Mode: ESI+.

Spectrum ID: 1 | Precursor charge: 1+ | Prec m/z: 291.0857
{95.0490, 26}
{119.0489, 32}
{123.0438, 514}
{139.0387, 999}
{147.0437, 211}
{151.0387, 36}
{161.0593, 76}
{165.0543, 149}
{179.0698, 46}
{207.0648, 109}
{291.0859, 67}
C15H14O6, seen as [M+H]+. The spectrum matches epicatechin, Oc1cc(O)c2c(c1)OC(c1ccc(O)c(O)c1)C(O)C2 (MSI level 2). Could also be 3`,4,4`,5,7-Pentahydroxyflavan (Oc1cc(O)c2c(c1)OC(c1ccc(O)c(O)c1)CC2O). Retention time: 97 s.
Fragment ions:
  95.0490: C6H7O+
  119.0489: C8H7O+
  123.0438: C7H7O2+
  139.0387: C7H7O3+
  147.0437: C9H7O2+
  151.0387: C8H7O3+
  161.0593: C10H9O2+
  165.0543: C9H9O3+
  179.0698: C10H11O3+
  207.0648: C11H11O4+ (C4H4O2 lost)
  291.0859: precursor

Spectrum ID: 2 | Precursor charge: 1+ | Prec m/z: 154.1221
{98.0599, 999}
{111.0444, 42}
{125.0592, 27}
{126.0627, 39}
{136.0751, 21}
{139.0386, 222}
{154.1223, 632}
C9H16NO+; most likely C9H15NO as [M+H]+. No structure assigned. Confidence 0.91. Retention time: 111 s.
Fragment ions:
  98.0599: C5H8NO+ (C4H8 lost)
  154.1223: precursor

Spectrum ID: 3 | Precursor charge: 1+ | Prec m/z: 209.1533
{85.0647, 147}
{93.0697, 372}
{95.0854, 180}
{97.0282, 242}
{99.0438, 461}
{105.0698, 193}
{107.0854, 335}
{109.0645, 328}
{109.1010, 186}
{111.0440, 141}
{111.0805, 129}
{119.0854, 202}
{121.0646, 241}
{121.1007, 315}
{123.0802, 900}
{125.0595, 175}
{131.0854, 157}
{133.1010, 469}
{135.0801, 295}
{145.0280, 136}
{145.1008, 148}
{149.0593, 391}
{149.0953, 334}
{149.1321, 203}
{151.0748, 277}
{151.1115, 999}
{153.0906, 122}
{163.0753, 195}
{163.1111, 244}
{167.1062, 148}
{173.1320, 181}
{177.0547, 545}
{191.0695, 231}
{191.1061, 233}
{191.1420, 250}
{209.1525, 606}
The ion is C13H21O2+. Confidence 1.00. Retention time: 107 s.
Fragment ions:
  85.0647: C5H9O+
  93.0697: C7H9+
  95.0854: C7H11+
  97.0282: C5H5O2+
  99.0438: C5H7O2+
  105.0698: C8H9+
  107.0854: C8H11+
  109.0645: C7H9O+
  109.1010: C8H13+
  111.0440: C6H7O2+ (C7H14 lost)
  111.0805: C7H11O+ (C6H10O lost)
  119.0854: C9H11+ (C4H10O2 lost)
  121.0646: C8H9O+ (C5H12O lost)
  121.1007: C9H13+ (C4H8O2 lost)
  123.0802: C8H11O+ (C5H10O lost)
  125.0595: C7H9O2+ (C6H12 lost)
  131.0854: C10H11+ (C3H10O2 lost)
  133.1010: C10H13+ (C3H8O2 lost)
  135.0801: C9H11O+ (C4H10O lost)
  145.1008: C11H13+ (C2H8O2 lost)
  149.0953: C10H13O+ (C3H8O lost)
  149.1321: C11H17+ (C2H4O2 lost)
  151.0748: C9H11O2+ (C4H10 lost)
  151.1115: C10H15O+ (C3H6O lost)
  153.0906: C9H13O2+ (C4H8 lost)
  163.1111: C11H15O+ (C2H6O lost)
  167.1062: C10H15O2+ (C3H6 lost)
  173.1320: C13H17+ (2 H2O lost)
  191.1420: C13H19O+ (H2O lost)
  209.1525: precursor

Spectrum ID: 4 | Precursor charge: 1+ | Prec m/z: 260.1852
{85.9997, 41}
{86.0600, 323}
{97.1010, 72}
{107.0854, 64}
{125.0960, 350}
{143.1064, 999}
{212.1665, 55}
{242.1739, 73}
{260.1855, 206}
The ion is C13H26NO4+. Confidence 0.99. Retention time: 99 s.
Fragment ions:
  86.0600: C4H8NO+
  97.1010: C7H13+
  107.0854: C8H11+
  125.0960: C8H13O+
  143.1064: C8H15O2+
  242.1739: C13H24NO3+ (H2O lost)
  260.1855: precursor

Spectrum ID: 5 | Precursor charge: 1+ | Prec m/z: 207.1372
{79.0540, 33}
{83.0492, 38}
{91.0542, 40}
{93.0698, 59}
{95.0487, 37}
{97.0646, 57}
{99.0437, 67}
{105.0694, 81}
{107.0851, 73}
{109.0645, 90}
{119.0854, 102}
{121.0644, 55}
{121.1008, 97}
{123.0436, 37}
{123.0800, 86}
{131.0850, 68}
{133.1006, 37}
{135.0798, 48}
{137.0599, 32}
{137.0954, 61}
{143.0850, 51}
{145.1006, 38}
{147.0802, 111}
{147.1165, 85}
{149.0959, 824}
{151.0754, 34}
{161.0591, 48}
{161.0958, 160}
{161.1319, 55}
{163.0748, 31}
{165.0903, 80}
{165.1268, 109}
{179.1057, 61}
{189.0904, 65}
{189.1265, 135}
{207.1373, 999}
The ion is C13H19O2+. Confidence 1.00. Retention time: 95 s.
Candidates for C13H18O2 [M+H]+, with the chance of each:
  3,5,5-trimethyl-4-[(E)-3-oxobut-1-enyl]cyclohex-3-en-1-one, CC(=O)C=CC1=C(C)CC(=O)CC1(C)C (0.10)
  4-Oxo-b-ionone, CC(=O)C=CC1=C(C)C(=O)CCC1(C)C (0.05)
  other (0.85)
Fragment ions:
  83.0492: C5H7O+
  91.0542: C7H7+
  93.0698: C7H9+
  95.0487: C6H7O+
  97.0646: C6H9O+
  99.0437: C5H7O2+
  105.0694: C8H9+
  107.0851: C8H11+
  109.0645: C7H9O+ (C6H10O lost)
  119.0854: C9H11+ (C4H8O2 lost)
  121.0644: C8H9O+ (C5H10O lost)
  121.1008: C9H13+ (C4H6O2 lost)
  123.0436: C7H7O2+ (C6H12 lost)
  123.0800: C8H11O+ (C5H8O lost)
  131.0850: C10H11+ (C3H8O2 lost)
  133.1006: C10H13+ (C3H6O2 lost)
  135.0798: C9H11O+ (C4H8O lost)
  137.0954: C9H13O+ (C4H6O lost)
  143.0850: C11H11+ (C2H8O2 lost)
  145.1006: C11H13+ (C2H6O2 lost)
  147.0802: C10H11O+ (C3H8O lost)
  147.1165: C11H15+ (C2H4O2 lost)
  149.0959: C10H13O+ (C3H6O lost)
  151.0754: C9H11O2+ (C4H8 lost)
  161.0958: C11H13O+ (C2H6O lost)
  161.1319: C12H17+ (CH2O2 lost)
  165.0903: C10H13O2+ (C3H6 lost)
  165.1268: C11H17O+ (C2H2O lost)
  179.1057: C11H15O2+ (C2H4 lost)
  189.1265: C13H17O+ (H2O lost)
  207.1373: precursor

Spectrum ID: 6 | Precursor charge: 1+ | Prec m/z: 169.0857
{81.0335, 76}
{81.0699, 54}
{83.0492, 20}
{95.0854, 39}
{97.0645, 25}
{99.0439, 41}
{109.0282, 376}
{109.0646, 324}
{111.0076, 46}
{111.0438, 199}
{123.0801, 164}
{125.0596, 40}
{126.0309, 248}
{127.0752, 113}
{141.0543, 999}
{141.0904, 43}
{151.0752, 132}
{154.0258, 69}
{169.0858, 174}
The ion is C9H13O3+. Confidence 1.00. Retention time: 91 s.
Fragment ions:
  81.0335: C5H5O+ (C4H8O2 lost)
  81.0699: C6H9+ (C3H4O3 lost)
  99.0439: C5H7O2+ (C4H6O lost)
  109.0282: C6H5O2+ (C3H8O lost)
  109.0646: C7H9O+ (C2H4O2 lost)
  111.0076: C5H3O3+ (C4H10 lost)
  111.0438: C6H7O2+ (C3H6O lost)
  123.0801: C8H11O+ (CH2O2 lost)
  125.0596: C7H9O2+ (C2H4O lost)
  126.0309: C6H6O3+•
  127.0752: C7H11O2+ (C2H2O lost)
  141.0543: C7H9O3+ (C2H4 lost)
  141.0904: C8H13O2+ (CO lost)
  151.0752: C9H11O2+ (H2O lost)
  169.0858: precursor

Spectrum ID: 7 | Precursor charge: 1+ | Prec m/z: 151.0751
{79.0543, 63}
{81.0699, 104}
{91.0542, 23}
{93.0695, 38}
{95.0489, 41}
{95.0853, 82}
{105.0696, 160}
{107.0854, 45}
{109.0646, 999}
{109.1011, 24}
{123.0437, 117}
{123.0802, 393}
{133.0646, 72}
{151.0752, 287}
The ion is C9H11O2+. Confidence 1.00. Retention time: 97 s.
Fragment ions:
  79.0543: C6H7+ (C3H4O2 lost)
  81.0699: C6H9+ (C3H2O2 lost)
  95.0489: C6H7O+ (C3H4O lost)
  95.0853: C7H11+ (C2O2 lost)
  105.0696: C8H9+ (CH2O2 lost)
  107.0854: C8H11+ (CO2 lost)
  109.0646: C7H9O+ (C2H2O lost)
  123.0437: C7H7O2+ (C2H4 lost)
  123.0802: C8H11O+ (CO lost)
  133.0646: C9H9O+ (H2O lost)
  151.0752: precursor

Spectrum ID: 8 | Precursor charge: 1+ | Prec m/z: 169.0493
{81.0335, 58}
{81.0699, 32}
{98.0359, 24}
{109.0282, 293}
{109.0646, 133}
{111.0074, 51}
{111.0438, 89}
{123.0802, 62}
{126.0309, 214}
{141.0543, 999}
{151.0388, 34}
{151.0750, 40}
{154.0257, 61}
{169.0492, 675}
The ion is C8H9O4+. Confidence 1.00. Retention time: 103 s.
Fragment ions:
  81.0335: C5H5O+ (C3H4O3 lost)
  109.0282: C6H5O2+ (C2H4O2 lost)
  111.0074: C5H3O3+ (C3H6O lost)
  111.0438: C6H7O2+ (C2H2O2 lost)
  126.0309: C6H6O3+•
  141.0543: C7H9O3+ (CO lost)
  169.0492: precursor

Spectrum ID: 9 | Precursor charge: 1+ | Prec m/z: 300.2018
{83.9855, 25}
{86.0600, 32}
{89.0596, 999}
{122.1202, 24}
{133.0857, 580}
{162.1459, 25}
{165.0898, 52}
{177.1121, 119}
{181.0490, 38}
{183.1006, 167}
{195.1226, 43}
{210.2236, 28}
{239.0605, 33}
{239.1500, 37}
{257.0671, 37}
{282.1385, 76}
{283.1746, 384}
Hexaethylene glycol, OCCOCCOCCOCCOCCOCCO; C12H26O7, [M+NH4]+. No standard was run. Confidence 0.91. Retention time: 84 s.
Candidates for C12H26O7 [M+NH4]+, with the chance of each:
  Hexaethylene glycol, OCCOCCOCCOCCOCCOCCO (0.91)
  other (0.09)
Fragment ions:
  89.0596: C4H9O2+
  133.0857: C6H13O3+
  165.0898: C10H13O2+
  183.1006: C10H15O3+
  195.1226: C8H19O5+
  283.1746: C12H27O7+ (NH3 lost)

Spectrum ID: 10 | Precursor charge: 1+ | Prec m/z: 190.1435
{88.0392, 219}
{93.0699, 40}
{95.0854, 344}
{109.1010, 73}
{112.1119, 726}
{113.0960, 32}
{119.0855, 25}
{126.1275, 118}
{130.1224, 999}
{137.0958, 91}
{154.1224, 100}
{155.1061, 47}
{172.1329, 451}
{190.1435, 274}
C9H20NO3+; most likely C9H19NO3 as [M+H]+. No structure assigned. Confidence 0.99. Retention time: 102 s.
Candidates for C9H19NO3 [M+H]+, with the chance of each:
  CCCCCC(O)C(N)CC(=O)O (in silico) (0.19)
  CCCCC(O)CC(N)CC(=O)O (in silico) (0.03)
  other (0.78)
Fragment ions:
  88.0392: C3H6NO2+
  95.0854: C7H11+ (C2H9NO3 lost)
  109.1010: C8H13+ (CH7NO3 lost)
  112.1119: C7H14N+ (C2H6O3 lost)
  126.1275: C8H16N+ (CH2O2 + H2O lost)
  130.1224: C7H16NO+ (C2H4O2 lost)
  137.0958: C9H13O+ (2 H2O + NH3 lost)
  154.1224: C9H16NO+ (2 H2O lost)
  155.1061: C9H15O2+ (H2O + NH3 lost)
  172.1329: C9H18NO2+ (H2O lost)
  190.1435: precursor

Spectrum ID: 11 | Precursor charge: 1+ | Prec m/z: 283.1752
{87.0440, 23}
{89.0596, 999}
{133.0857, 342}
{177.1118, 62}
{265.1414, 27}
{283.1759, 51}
Neutral formula C12H26O7 ([M+H]+); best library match Hexaethylene glycol, SMILES C(O)COCCOCCOCCOCCOCCO. Retention time: 96 s.
Fragment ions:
  87.0440: C4H7O2+
  89.0596: C4H9O2+
  133.0857: C6H13O3+
  177.1118: C8H17O4+
  283.1759: precursor

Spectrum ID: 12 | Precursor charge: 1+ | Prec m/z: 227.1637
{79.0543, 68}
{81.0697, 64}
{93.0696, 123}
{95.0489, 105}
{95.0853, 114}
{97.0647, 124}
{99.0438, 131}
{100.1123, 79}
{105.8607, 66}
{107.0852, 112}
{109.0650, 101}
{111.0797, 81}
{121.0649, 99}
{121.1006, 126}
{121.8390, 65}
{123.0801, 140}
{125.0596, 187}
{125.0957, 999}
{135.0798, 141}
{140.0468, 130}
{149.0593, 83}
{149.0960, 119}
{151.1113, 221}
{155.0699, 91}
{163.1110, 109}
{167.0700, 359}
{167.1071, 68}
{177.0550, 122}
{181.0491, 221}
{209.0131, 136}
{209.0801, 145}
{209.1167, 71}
C13H23O3+; most likely C13H22O3 as [M+H]+. No structure assigned. Confidence 0.94. Retention time: 100 s.
Fragment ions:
  79.0543: C6H7+
  81.0697: C6H9+
  93.0696: C7H9+
  95.0489: C6H7O+
  95.0853: C7H11+
  97.0647: C6H9O+
  99.0438: C5H7O2+
  107.0852: C8H11+
  109.0650: C7H9O+
  111.0797: C7H11O+
  121.0649: C8H9O+
  121.1006: C9H13+
  123.0801: C8H11O+
  125.0596: C7H9O2+
  125.0957: C8H13O+
  149.0960: C10H13O+ (C3H10O2 lost)
  151.1113: C10H15O+ (C3H8O2 lost)
  155.0699: C8H11O3+ (C5H12 lost)
  163.1110: C11H15O+ (C2H8O2 lost)
  167.1071: C10H15O2+ (C3H8O lost)

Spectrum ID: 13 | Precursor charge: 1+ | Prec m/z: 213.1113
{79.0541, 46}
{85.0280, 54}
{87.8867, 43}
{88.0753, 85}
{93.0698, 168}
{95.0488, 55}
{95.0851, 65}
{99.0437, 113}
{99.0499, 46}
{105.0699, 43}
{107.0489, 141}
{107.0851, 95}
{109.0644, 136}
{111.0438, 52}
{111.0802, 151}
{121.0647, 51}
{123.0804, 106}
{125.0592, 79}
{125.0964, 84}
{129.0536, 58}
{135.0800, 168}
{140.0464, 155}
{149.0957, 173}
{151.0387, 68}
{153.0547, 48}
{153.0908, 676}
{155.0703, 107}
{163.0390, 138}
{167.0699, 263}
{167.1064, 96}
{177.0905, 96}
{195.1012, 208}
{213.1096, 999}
Unknown. Retention time: 98 s.

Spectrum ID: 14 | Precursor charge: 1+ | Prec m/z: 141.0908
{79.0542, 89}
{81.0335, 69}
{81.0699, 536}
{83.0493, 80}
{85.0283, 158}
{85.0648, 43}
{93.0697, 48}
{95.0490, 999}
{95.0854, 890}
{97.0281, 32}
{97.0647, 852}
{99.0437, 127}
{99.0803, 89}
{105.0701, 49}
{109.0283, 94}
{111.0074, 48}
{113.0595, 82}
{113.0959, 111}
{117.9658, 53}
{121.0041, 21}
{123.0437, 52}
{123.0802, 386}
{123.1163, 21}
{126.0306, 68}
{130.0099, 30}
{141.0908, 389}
The ion is C8H13O2+. Confidence 1.00. Retention time: 87 s.
Fragment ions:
  79.0542: C6H7+ (C2H6O2 lost)
  81.0335: C5H5O+ (C3H8O lost)
  81.0699: C6H9+ (C2H4O2 lost)
  83.0493: C5H7O+ (C3H6O lost)
  85.0283: C4H5O2+ (C4H8 lost)
  85.0648: C5H9O+ (C3H4O lost)
  93.0697: C7H9+ (CH4O2 lost)
  95.0490: C6H7O+ (C2H6O lost)
  95.0854: C7H11+ (CH2O2 lost)
  97.0647: C6H9O+ (C2H4O lost)
  99.0437: C5H7O2+ (C3H6 lost)
  99.0803: C6H11O+ (C2H2O lost)
  105.0701: C8H9+ (2 H2O lost)
  113.0595: C6H9O2+ (C2H4 lost)
  113.0959: C7H13O+ (CO lost)
  123.0802: C8H11O+ (H2O lost)
  141.0908: precursor

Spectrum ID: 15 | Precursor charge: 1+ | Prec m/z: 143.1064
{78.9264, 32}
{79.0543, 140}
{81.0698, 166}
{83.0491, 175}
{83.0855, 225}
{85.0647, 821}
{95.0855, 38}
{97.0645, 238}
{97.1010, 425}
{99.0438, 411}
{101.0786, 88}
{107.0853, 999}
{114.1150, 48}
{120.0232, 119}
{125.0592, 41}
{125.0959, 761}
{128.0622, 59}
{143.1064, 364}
The ion is C8H15O2+. Confidence 1.00. Retention time: 108 s.
Fragment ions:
  79.0543: C6H7+ (C2H8O2 lost)
  81.0698: C6H9+ (C2H6O2 lost)
  83.0491: C5H7O+ (C3H8O lost)
  83.0855: C6H11+ (C2H4O2 lost)
  85.0647: C5H9O+ (C3H6O lost)
  97.0645: C6H9O+ (C2H6O lost)
  97.1010: C7H13+ (CH2O2 lost)
  99.0438: C5H7O2+ (C3H8 lost)
  107.0853: C8H11+ (2 H2O lost)
  125.0959: C8H13O+ (H2O lost)
  143.1064: precursor

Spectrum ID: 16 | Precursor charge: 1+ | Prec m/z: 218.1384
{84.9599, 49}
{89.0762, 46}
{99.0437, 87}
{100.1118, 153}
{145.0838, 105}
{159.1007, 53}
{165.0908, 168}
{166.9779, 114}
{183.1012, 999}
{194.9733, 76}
C10H20NO4+; most likely C10H16O4 as [M+NH4]+. No structure assigned. Confidence 0.92. Retention time: 91 s.
Candidates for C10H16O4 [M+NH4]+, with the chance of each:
  6,9-dioxo-decanoic acid, CC(=O)CCC(=O)CCCCC(=O)O (0.44)
  other (0.56)
Fragment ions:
  99.0437: C5H7O2+
  159.1007: C8H15O3+ (C2H5NO lost)
  165.0908: C10H13O2+ (2 H2O + NH3 lost)
  183.1012: C10H15O3+ (H2O + NH3 lost)

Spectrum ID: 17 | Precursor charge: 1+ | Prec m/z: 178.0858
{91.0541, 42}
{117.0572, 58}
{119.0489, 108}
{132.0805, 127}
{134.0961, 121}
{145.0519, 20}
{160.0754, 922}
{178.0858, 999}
C10H12NO2+; most likely C10H11NO2 as [M+H]+. No structure assigned. Confidence 0.90. Retention time: 106 s.
Candidates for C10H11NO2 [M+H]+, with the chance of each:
  CN1CC23CC1C=CC2=CC(=O)O3 (0.07)
  3-(methylaminomethyl)-3H-2-benzofuran-1-one, CNCC1OC(=O)c2ccccc21 (0.06)
  other (0.87)
Fragment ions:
  91.0541: C7H7+ (C3H5NO2 lost)
  119.0489: C8H7O+ (C2H5NO lost)
  132.0805: C9H10N+ (CH2O2 lost)
  134.0961: C9H12N+ (CO2 lost)
  160.0754: C10H10NO+ (H2O lost)
  178.0858: precursor

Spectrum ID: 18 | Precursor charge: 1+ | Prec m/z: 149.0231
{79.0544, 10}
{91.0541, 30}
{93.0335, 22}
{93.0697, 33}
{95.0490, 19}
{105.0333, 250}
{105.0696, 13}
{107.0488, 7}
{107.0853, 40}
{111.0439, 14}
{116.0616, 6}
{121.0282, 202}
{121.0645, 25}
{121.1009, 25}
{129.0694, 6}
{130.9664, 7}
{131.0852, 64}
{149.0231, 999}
The ion is C8H5O3+. Confidence 1.00. Retention time: 96 s.
Fragment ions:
  93.0335: C6H5O+ (C2O2 lost)
  105.0333: C7H5O+ (CO2 lost)
  121.0282: C7H5O2+ (CO lost)
  149.0231: precursor

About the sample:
Organism listed for the study: Homo sapiens
Mass spectrometer: Q Exactive
Study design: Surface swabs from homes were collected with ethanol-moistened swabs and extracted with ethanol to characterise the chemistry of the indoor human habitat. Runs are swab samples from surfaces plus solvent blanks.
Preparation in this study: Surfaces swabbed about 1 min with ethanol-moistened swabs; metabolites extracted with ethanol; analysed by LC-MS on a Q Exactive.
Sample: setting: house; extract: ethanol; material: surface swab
Dataset: Homechem LCMS data
